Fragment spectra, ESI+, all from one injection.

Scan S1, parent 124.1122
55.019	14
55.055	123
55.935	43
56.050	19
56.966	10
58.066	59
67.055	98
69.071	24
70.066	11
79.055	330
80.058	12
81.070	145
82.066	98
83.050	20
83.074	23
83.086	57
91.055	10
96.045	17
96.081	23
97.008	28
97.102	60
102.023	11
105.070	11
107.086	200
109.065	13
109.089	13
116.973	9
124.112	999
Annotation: The ion is C8H14N+. RT = 154 s.
Fragment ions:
55.055 C4H7+ loss of C4H7N
56.050 C3H6N+ loss of C5H8
58.066 C3H8N+ loss of C5H6
67.055 C5H7+ loss of C3H7N
69.071 C5H9+ loss of C3H5N
79.055 C6H7+ loss of C2H7N
81.070 C6H9+ loss of C2H5N
82.066 C5H8N+ loss of C3H6
83.086 C6H11+ loss of C2H3N
96.081 C6H10N+ loss of C2H4
97.102 C7H13+ loss of HCN
107.086 C8H11+ loss of NH3
124.112 precursor

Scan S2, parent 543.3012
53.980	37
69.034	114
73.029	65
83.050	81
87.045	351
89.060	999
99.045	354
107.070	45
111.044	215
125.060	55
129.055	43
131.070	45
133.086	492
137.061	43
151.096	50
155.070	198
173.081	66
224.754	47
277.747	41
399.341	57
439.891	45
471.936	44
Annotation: Ion C24H47O13+, likely [M+H]+ of C24H46O13; structure open. RT = 170 s.
Candidates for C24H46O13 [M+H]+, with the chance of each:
0.09 OCCOCCOCCOCCOCCOC1COC2C(OCCOCCOCCOCCO)COC12 (in silico)
0.04 O=C(O)CCCCC(=O)OCCOCCOCCOCCOCCOCCOCCOCCOCCO
0.87 other
Fragment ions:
69.034 C4H5O+
73.029 C3H5O2+
83.050 C5H7O+
87.045 C4H7O2+
89.060 C4H9O2+
99.045 C5H7O2+
107.070 C4H11O3+
111.044 C6H7O2+
125.060 C7H9O2+
129.055 C6H9O3+
131.070 C6H11O3+
133.086 C6H13O3+
137.061 C8H9O2+
151.096 C6H15O4+
155.070 C8H11O3+
173.081 C8H13O4+

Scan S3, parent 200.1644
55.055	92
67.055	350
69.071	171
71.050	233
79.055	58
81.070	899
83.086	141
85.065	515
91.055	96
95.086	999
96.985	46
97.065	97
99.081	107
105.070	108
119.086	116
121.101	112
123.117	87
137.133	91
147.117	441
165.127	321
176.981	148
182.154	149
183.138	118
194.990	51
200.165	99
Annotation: The ion is C11H22NO2+. RT = 228 s.
Fragment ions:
55.055 C4H7+
67.055 C5H7+
69.071 C5H9+
71.050 C4H7O+
79.055 C6H7+
81.070 C6H9+
83.086 C6H11+
85.065 C5H9O+
91.055 C7H7+
95.086 C7H11+
97.065 C6H9O+
99.081 C6H11O+
105.070 C8H9+ loss of C3H13NO2
119.086 C9H11+ loss of C2H11NO2
121.101 C9H13+ loss of C2H9NO2
123.117 C9H15+ loss of C2H7NO2
137.133 C10H17+ loss of CH5NO2
147.117 C11H15+ loss of 2 H2O + NH3
165.127 C11H17O+ loss of H2O + NH3
182.154 C11H20NO+ loss of H2O
183.138 C11H19O2+ loss of NH3
200.165 precursor

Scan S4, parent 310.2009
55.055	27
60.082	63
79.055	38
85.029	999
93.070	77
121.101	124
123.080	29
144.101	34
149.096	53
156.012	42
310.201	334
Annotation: The ion is C17H28NO4+. Class: Fatty Acyls. RT = 233 s.
Fragment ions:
60.082 C3H10N+
85.029 C4H5O2+
93.070 C7H9+
121.101 C9H13+
149.096 C10H13O+
310.201 precursor

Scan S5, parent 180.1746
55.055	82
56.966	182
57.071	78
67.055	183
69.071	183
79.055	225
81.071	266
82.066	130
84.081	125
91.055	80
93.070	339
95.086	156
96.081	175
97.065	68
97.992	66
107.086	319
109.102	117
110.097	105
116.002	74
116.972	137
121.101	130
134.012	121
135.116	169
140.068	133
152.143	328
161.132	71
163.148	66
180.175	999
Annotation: The ion is C12H22N+. RT = 261 s.
Fragment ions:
55.055 C4H7+
57.071 C4H9+
67.055 C5H7+
69.071 C5H9+
79.055 C6H7+
81.071 C6H9+ loss of C6H13N
82.066 C5H8N+ loss of C7H14
84.081 C5H10N+ loss of C7H12
91.055 C7H7+ loss of C5H15N
93.070 C7H9+ loss of C5H13N
95.086 C7H11+ loss of C5H11N
96.081 C6H10N+ loss of C6H12
107.086 C8H11+ loss of C4H11N
109.102 C8H13+ loss of C4H9N
110.097 C7H12N+ loss of C5H10
121.101 C9H13+ loss of C3H9N
135.116 C10H15+ loss of C2H7N
152.143 C10H18N+ loss of C2H4
163.148 C12H19+ loss of NH3
180.175 precursor

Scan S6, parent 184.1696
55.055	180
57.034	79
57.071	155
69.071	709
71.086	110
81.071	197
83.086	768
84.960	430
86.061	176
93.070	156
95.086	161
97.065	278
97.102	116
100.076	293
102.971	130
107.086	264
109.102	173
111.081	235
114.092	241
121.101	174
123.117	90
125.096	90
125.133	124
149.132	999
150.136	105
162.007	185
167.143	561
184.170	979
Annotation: The ion is C11H22NO+. RT = 286 s.
Fragment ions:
55.055 C4H7+
57.034 C3H5O+
57.071 C4H9+
69.071 C5H9+
71.086 C5H11+
81.071 C6H9+
83.086 C6H11+
86.061 C4H8NO+ loss of C7H14
93.070 C7H9+ loss of C4H13NO
95.086 C7H11+ loss of C4H11NO
97.065 C6H9O+ loss of C5H13N
97.102 C7H13+ loss of C4H9NO
100.076 C5H10NO+ loss of C6H12
107.086 C8H11+ loss of C3H11NO
109.102 C8H13+ loss of C3H9NO
111.081 C7H11O+ loss of C4H11N
114.092 C6H12NO+ loss of C5H10
121.101 C9H13+ loss of C2H9NO
123.117 C9H15+ loss of C2H7NO
125.096 C8H13O+ loss of C3H9N
125.133 C9H17+ loss of C2H5NO
149.132 C11H17+ loss of H2O + NH3
167.143 C11H19O+ loss of NH3
184.170 precursor

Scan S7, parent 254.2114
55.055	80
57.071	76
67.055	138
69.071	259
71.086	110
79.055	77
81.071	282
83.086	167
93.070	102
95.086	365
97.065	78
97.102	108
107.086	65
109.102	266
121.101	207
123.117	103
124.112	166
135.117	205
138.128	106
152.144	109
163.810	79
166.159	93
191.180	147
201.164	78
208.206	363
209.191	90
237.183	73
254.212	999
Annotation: The ion is C15H28NO2+. RT = 302 s.
Fragment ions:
55.055 C4H7+
57.071 C4H9+
67.055 C5H7+
69.071 C5H9+
71.086 C5H11+
79.055 C6H7+
81.071 C6H9+
83.086 C6H11+
93.070 C7H9+
95.086 C7H11+
97.065 C6H9O+
97.102 C7H13+
107.086 C8H11+
109.102 C8H13+
121.101 C9H13+
123.117 C9H15+
124.112 C8H14N+
135.117 C10H15+
138.128 C9H16N+
152.144 C10H18N+
166.159 C11H20N+ loss of C4H8O2
191.180 C14H23+ loss of CH5NO2
201.164 C15H21+ loss of 2 H2O + NH3
208.206 C14H26N+ loss of CH2O2
209.191 C14H25O+ loss of CH3NO
254.212 precursor

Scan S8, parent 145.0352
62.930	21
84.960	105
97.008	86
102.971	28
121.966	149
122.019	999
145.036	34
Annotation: No confident match or formula. RT = 305 s

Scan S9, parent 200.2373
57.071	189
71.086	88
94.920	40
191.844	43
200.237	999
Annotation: The ion is C13H30N+. Class: Organonitrogen compounds. RT = 315 s.
Fragment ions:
57.071 C4H9+
71.086 C5H11+
200.237 precursor

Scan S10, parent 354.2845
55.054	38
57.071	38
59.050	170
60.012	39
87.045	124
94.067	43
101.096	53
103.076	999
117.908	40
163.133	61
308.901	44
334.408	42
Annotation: Ion C17H40NO6+, likely [M+NH4]+ of C17H36O6; structure open. Class: Organooxygen compounds. RT = 343 s.
Candidates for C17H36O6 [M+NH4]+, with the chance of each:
0.42 CCCCOCCOCCOCOCCOCCOCCCC
0.58 other
Fragment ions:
59.050 C3H7O+
87.045 C4H7O2+
101.096 C6H13O+
103.076 C5H11O2+
163.133 C8H19O3+

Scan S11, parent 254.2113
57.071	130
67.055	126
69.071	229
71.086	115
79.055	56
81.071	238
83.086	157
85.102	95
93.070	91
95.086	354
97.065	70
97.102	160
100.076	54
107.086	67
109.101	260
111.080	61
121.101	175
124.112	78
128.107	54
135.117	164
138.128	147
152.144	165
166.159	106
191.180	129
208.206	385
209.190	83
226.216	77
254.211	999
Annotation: The ion is C15H28NO2+. RT = 356 s.
Fragment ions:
57.071 C4H9+
67.055 C5H7+
69.071 C5H9+
71.086 C5H11+
79.055 C6H7+
81.071 C6H9+
83.086 C6H11+
85.102 C6H13+
93.070 C7H9+
95.086 C7H11+
97.065 C6H9O+
97.102 C7H13+
100.076 C5H10NO+
107.086 C8H11+
109.101 C8H13+
111.080 C7H11O+
121.101 C9H13+
124.112 C8H14N+
128.107 C7H14NO+
135.117 C10H15+
138.128 C9H16N+
152.144 C10H18N+
166.159 C11H20N+ loss of C4H8O2
191.180 C14H23+ loss of CH5NO2
208.206 C14H26N+ loss of CH2O2
209.190 C14H25O+ loss of CH3NO
226.216 C14H28NO+ loss of CO
254.211 precursor

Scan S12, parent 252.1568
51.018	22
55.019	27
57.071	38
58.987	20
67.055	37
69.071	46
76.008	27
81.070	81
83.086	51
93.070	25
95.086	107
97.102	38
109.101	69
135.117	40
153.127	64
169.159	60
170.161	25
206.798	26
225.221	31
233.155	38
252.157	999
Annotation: The ion is C12H23NNaO3+. Another ion of the same compound would help confirm this. RT = 414 s.
Fragment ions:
55.019 C3H3O+
57.071 C4H9+
67.055 C5H7+
69.071 C5H9+
81.070 C6H9+
83.086 C6H11+
93.070 C7H9+
95.086 C7H11+
97.102 C7H13+
109.101 C8H13+
135.117 C10H15+
153.127 C10H17O+ loss of C2H6NNaO2
169.159 C11H21O+ loss of CH2NNaO2
252.157 precursor

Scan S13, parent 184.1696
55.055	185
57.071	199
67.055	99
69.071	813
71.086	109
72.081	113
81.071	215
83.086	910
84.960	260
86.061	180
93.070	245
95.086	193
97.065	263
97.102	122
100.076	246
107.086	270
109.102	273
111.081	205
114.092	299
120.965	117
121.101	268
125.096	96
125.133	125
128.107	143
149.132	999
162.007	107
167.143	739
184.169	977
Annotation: The ion is C11H22NO+. RT = 420 s.
Candidates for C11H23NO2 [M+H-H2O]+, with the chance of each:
0.23 3-hydroxyundecanamide, CCCCCCCCC(O)CC(N)=O
0.77 other
Fragment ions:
55.055 C4H7+
57.071 C4H9+
67.055 C5H7+
69.071 C5H9+
71.086 C5H11+
72.081 C4H10N+
81.071 C6H9+
83.086 C6H11+
86.061 C4H8NO+ loss of C7H14
93.070 C7H9+ loss of C4H13NO
95.086 C7H11+ loss of C4H11NO
97.065 C6H9O+ loss of C5H13N
97.102 C7H13+ loss of C4H9NO
100.076 C5H10NO+ loss of C6H12
107.086 C8H11+ loss of C3H11NO
109.102 C8H13+ loss of C3H9NO
111.081 C7H11O+ loss of C4H11N
114.092 C6H12NO+ loss of C5H10
121.101 C9H13+ loss of C2H9NO
125.096 C8H13O+ loss of C3H9N
125.133 C9H17+ loss of C2H5NO
128.107 C7H14NO+ loss of C4H8
149.132 C11H17+ loss of H2O + NH3
167.143 C11H19O+ loss of NH3
184.169 precursor

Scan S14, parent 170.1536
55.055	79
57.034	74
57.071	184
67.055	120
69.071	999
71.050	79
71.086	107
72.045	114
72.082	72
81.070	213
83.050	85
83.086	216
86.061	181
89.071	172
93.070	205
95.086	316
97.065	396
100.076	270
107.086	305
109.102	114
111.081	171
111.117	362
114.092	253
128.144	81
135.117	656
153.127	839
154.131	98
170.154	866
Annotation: The ion is C10H20NO+. RT = 469 s.
Fragment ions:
55.055 C4H7+
57.034 C3H5O+
57.071 C4H9+
67.055 C5H7+
69.071 C5H9+
71.050 C4H7O+ loss of C6H13N
71.086 C5H11+ loss of C5H9NO
72.045 C3H6NO+ loss of C7H14
72.082 C4H10N+ loss of C6H10O
81.070 C6H9+ loss of C4H11NO
83.050 C5H7O+ loss of C5H13N
83.086 C6H11+ loss of C4H9NO
86.061 C4H8NO+ loss of C6H12
93.070 C7H9+ loss of C3H11NO
95.086 C7H11+ loss of C3H9NO
97.065 C6H9O+ loss of C4H11N
100.076 C5H10NO+ loss of C5H10
107.086 C8H11+ loss of C2H9NO
109.102 C8H13+ loss of C2H7NO
111.081 C7H11O+ loss of C3H9N
111.117 C8H15+ loss of C2H5NO
114.092 C6H12NO+ loss of C4H8
128.144 C8H18N+ loss of C2H2O
135.117 C10H15+ loss of H2O + NH3
153.127 C10H17O+ loss of NH3
170.154 precursor

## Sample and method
Species: Rattus norvegicus
Mass spectrometer: Q Exactive
Sample metadata: sleep: sleep deprivation; latitude and longitude as deposited: 42.06 N, 87.67 W; extract: methanol-water methanol-water (4:1); method: C18 reverse phase, positive mode, Q Exactive; strain: Sprague Dawley; treatment: control diet; time: time point 4; material: blood plasma
Study: ONR Primary - Stool and Plasma
Tags: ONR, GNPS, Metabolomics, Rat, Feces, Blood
